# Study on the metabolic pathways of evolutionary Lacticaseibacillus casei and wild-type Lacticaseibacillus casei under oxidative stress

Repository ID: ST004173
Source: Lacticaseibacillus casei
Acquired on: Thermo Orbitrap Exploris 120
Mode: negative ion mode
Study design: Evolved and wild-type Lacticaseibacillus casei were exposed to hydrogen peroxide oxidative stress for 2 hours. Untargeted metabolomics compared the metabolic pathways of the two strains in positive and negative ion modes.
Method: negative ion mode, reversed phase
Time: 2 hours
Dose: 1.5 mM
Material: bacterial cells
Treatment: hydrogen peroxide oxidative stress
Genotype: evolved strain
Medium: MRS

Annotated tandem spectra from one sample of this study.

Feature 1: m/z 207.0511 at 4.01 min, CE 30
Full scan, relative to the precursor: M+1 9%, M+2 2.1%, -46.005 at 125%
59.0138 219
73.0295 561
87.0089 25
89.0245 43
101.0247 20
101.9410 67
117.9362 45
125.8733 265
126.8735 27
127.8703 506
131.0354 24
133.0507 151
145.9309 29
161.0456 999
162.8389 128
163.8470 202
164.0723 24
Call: The ion is C7H11O7-. (p = 0.99)

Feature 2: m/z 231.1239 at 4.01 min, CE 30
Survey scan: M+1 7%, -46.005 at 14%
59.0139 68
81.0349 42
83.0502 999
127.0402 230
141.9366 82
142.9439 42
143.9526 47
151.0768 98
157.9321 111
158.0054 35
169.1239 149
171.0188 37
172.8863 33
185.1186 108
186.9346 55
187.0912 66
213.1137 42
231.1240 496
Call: The ion is C11H19O5-. (p = 1.00)

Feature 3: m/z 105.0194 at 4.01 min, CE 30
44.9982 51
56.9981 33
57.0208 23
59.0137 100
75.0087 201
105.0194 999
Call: The ion is C3H5O4-. (p = 1.00)

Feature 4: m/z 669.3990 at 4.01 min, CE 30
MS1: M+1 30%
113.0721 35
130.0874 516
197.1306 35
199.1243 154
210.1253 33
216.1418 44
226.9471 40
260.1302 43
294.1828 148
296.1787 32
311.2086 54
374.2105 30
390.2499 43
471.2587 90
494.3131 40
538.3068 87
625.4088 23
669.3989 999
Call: Likely formula C35H54N6O7 ([M-H]-, ion C35H53N6O7-). Likely class: Polypeptides. (p = 0.98).
Candidates for C35H54N6O7 [M-H]-, with the chance of each: 0.13 CC(C)CC(NC(=O)C(Cc1ccccc1)NC(=O)C1CCCN1C(=O)C1CCCN1C(=O)C(NC(=O)C(N)C(C)C)C(C)C)C(=O)O; 0.03 CCC(C)C(NC(=O)C(Cc1ccccc1)NC(=O)C1CCCN1C(=O)C1CCCN1C(=O)C(NC(=O)C(N)C(C)C)C(C)C)C(=O)O (in silico); 0.84 none of these

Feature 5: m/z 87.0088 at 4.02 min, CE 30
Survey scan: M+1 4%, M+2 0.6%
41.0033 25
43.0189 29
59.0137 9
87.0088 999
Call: The ion is C3H3O3-. (p = 1.00)

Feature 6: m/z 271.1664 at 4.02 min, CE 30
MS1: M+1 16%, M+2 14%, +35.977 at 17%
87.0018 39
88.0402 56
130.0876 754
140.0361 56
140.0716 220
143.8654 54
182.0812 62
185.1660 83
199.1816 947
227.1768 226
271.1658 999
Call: The ion is C13H23N2O4-. Likely class: Carboxylic acids and derivatives. (p = 1.00)

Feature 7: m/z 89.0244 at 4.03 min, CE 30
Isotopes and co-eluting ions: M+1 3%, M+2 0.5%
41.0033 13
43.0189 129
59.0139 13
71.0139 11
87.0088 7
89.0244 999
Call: The ion is C3H5O3-. (p = 1.00)

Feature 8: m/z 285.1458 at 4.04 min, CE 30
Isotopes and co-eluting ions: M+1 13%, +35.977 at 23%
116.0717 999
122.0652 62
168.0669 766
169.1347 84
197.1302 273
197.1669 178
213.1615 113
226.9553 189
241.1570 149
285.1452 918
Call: The ion is C13H21N2O5-. Likely class: Carboxylic acids and derivatives. (p = 0.99)

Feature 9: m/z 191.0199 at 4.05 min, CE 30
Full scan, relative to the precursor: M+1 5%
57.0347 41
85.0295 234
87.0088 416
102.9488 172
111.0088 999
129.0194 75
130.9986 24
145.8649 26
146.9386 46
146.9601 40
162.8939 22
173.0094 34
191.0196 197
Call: [M-H]- of Citric acid (C6H8O7); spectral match. O=C(O)CC(O)(CC(=O)O)C(=O)O. Class: Organic acids and derivatives > Carboxylic acids and derivatives.

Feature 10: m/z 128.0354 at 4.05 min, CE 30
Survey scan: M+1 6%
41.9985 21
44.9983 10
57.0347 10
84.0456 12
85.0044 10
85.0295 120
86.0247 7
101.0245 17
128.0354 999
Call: The ion is C5H6NO3-. May be an in-source fragment. (p = 1.00)

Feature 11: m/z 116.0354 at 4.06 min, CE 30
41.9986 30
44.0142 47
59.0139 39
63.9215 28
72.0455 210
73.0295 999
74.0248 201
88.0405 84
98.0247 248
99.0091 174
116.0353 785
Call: Likely formula C4H7NO3 ([M-H]-, ion C4H6NO3-). (p = 0.99).
Candidates for C4H7NO3 [M-H]-, with the chance of each: 0.10 Succinamic acid, NC(=O)CCC(=O)O; 0.90 none of these

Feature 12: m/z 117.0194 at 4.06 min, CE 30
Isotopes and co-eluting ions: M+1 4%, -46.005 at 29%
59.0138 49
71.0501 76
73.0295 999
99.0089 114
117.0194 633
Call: The ion is C4H5O4-. (p = 1.00)

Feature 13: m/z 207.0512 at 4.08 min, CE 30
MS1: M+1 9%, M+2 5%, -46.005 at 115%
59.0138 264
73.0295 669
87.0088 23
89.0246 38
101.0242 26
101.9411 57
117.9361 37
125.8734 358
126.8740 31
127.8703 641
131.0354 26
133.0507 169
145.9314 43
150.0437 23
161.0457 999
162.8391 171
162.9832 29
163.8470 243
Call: The ion is C7H11O7-. (p = 0.99)

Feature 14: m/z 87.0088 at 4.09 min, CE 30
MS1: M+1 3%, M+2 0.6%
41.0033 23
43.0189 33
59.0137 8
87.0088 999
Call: The ion is C3H3O3-. (p = 1.00)

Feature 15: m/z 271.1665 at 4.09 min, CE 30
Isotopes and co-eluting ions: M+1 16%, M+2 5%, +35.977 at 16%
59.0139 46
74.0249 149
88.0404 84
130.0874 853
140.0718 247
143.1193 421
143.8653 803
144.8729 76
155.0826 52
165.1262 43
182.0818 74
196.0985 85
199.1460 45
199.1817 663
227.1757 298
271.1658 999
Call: The ion is C13H23N2O4-. Likely class: Carboxylic acids and derivatives. (p = 0.99)

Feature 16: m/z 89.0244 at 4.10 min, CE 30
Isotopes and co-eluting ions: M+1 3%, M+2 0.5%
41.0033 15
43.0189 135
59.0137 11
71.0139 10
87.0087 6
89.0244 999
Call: The ion is C3H5O3-. May be an in-source fragment. (p = 1.00)

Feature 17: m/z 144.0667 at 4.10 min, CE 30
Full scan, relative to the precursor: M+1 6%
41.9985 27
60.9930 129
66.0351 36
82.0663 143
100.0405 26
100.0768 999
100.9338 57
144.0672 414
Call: Likely formula C6H11NO3 ([M-H]-, ion C6H10NO3-). (p = 0.98).
Candidates for C6H11NO3 [M-H]-, with the chance of each: 0.37 2-(hydroxyimino)isohexanoic acid, CC(C)CC(=NO)C(=O)O; 0.63 none of these

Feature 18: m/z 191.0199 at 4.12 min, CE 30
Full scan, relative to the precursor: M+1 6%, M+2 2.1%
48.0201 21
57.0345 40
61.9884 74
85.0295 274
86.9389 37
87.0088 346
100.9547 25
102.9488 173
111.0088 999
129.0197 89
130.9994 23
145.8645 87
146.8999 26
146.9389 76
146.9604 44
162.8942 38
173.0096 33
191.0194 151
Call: Putatively Citric acid (C6H8O7, [M-H]-): O=C(O)CC(O)(CC(=O)O)C(=O)O

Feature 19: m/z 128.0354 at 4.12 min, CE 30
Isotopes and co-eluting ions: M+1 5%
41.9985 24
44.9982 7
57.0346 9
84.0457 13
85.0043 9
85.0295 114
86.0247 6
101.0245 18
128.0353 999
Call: The ion is C5H6NO3-. May be an in-source fragment. (p = 1.00)

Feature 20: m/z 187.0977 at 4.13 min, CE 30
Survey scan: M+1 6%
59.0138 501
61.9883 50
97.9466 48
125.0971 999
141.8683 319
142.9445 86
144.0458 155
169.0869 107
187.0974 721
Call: Likely formula C9H16O4 ([M-H]-, ion C9H15O4-). (p = 0.92).
Candidates for C9H16O4 [M-H]-, with the chance of each: 0.40 Azelaic acid, O=C(O)CCCCCCCC(=O)O; 0.13 3,4-dimethylheptanedioic acid, CC(CCC(=O)O)C(C)CC(=O)O; 0.05 3,5-dimethylheptanedioic acid, CC(CC(=O)O)CC(C)CC(=O)O; 0.04 3-ethylheptanedioic acid, CCC(CCCC(=O)O)CC(=O)O; 0.38 none of these

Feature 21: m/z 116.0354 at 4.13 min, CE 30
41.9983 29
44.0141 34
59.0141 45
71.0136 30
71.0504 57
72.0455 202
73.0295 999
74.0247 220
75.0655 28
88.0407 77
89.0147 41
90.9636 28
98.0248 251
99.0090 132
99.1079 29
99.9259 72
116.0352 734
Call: Likely formula C4H7NO3 ([M-H]-, ion C4H6NO3-). (p = 0.99).
Candidates for C4H7NO3 [M-H]-, with the chance of each: 0.10 Succinamic acid, NC(=O)CCC(=O)O; 0.90 none of these

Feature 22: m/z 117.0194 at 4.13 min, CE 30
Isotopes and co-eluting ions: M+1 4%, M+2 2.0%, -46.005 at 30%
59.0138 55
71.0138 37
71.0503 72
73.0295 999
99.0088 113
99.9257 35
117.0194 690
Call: The ion is C4H5O4-. (p = 1.00)

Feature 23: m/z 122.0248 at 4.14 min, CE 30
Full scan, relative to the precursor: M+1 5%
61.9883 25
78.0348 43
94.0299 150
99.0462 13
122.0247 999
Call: The ion is C6H4NO2-. Likely class: Pyridines and derivatives. (p = 1.00)

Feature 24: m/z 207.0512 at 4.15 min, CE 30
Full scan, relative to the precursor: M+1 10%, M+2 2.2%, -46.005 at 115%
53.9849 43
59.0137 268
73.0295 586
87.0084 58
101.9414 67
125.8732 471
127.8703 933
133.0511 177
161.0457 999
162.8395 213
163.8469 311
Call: The ion is C7H11O7-. (p = 0.99)

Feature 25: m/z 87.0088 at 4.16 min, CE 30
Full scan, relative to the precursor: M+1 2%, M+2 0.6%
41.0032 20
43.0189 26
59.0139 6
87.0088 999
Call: The ion is C3H3O3-. (p = 1.00)

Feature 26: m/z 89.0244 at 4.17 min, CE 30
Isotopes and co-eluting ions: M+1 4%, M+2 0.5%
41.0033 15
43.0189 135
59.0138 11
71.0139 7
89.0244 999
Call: The ion is C3H5O3-. May be an in-source fragment. (p = 1.00)

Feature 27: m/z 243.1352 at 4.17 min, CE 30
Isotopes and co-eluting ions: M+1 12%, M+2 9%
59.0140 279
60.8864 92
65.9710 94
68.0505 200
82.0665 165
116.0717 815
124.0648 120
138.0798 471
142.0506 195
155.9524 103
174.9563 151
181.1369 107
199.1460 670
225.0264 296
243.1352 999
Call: Likely formula C11H20N2O4 ([M-H]-, ion C11H19N2O4-). Likely class: Carboxylic acids and derivatives. (p = 0.96)

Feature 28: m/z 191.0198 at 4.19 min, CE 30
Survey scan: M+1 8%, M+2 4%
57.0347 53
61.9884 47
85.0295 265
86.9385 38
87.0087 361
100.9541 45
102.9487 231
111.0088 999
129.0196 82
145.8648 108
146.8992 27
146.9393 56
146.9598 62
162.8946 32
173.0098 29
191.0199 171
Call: Putatively Citric acid (C6H8O7, [M-H]-): O=C(O)CC(O)(CC(=O)O)C(=O)O. Compound class: Carboxylic acids and derivatives.

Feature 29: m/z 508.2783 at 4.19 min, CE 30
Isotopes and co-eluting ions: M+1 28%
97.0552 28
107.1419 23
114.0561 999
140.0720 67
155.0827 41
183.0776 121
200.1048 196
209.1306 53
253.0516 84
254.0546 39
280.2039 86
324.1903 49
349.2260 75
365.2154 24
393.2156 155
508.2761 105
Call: Likely formula C24H39N5O7 ([M-H]-, ion C24H38N5O7-). Likely class: Polypeptides. (p = 0.98)
